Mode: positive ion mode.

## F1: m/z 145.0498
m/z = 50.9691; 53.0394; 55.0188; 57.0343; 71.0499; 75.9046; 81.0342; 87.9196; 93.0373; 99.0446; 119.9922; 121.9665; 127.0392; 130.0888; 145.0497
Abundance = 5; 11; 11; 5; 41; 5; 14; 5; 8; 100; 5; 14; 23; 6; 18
ann = -; C4H5+ (C2H4O4 lost); C3H3O+ (C3H6O3 lost); C3H5O+ (C3H4O3 lost); C4H7O+ (C2H2O3 lost); -; C5H5O+ (CH2O2 + H2O lost); -; -; C5H7O2+ (CH2O2 lost); -; -; C6H7O3+ (H2O lost); -; C6H9O4+ (precursor)
Call: Composition C6H9O4+; not identified further. Elutes at 17.0 min.

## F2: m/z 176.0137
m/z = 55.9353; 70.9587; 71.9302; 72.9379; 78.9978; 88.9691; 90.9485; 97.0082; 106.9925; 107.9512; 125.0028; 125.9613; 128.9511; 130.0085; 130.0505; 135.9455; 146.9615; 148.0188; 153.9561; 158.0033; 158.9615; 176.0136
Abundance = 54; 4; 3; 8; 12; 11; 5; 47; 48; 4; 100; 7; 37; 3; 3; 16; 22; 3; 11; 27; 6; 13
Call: Unassigned. Elutes at 17.0 min.

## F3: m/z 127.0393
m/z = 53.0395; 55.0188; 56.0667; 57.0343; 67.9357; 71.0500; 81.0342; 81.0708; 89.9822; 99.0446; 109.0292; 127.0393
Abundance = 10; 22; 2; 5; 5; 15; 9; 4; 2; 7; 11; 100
ann = C4H5+ (C2H2O3 lost); C3H3O+ (C3H4O2 lost); -; C3H5O+ (C3H2O2 lost); -; C4H7O+ (C2O2 lost); C5H5O+ (CH2O2 lost); -; -; C5H7O2+ (CO lost); C6H5O2+ (H2O lost); C6H7O3+ (precursor)
Call: Composition C6H7O3+; not identified further. Likely class: Pyrans. Elutes at 17.0 min.

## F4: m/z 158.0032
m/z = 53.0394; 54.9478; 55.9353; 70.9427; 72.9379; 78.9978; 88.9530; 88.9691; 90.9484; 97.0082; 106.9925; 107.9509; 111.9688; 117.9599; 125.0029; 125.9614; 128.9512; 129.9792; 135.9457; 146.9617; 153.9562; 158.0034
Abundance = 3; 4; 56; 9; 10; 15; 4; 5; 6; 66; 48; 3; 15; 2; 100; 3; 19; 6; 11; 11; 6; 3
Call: No annotation. Elutes at 16.9 min.

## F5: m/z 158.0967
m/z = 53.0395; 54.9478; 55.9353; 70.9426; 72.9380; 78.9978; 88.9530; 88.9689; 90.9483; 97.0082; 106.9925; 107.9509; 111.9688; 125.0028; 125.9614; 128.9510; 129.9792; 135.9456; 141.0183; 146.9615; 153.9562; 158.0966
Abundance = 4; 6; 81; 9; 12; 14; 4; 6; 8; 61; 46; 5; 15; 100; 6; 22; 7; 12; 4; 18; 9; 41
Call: Unassigned. Elutes at 17.1 min.

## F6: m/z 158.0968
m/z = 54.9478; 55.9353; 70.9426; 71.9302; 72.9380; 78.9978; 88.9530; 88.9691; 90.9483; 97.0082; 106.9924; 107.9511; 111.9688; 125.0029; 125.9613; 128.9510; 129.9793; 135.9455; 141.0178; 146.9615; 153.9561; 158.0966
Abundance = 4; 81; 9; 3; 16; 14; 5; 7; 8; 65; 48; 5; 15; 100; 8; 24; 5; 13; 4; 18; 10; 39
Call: No confident match or formula. Elutes at 16.9 min.

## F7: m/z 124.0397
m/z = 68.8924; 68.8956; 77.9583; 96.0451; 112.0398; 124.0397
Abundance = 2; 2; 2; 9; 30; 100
ann = -; -; -; C5H6NO+ (CO lost); -; C6H6NO2+ (precursor)
Call: Composition C6H6NO2+; not identified further. Elutes at 16.9 min.

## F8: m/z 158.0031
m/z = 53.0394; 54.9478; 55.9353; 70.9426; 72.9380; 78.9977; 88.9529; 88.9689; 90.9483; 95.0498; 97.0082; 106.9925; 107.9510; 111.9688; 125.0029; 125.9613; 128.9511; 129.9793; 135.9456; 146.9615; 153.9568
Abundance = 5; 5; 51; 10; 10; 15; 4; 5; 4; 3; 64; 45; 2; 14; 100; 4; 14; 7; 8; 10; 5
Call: No confident match or formula. Elutes at 17.0 min.

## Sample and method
Organism or sample type: Mus musculus domesticus
Mass spectrometer: Q Exactive
Run details: material: serum
Project: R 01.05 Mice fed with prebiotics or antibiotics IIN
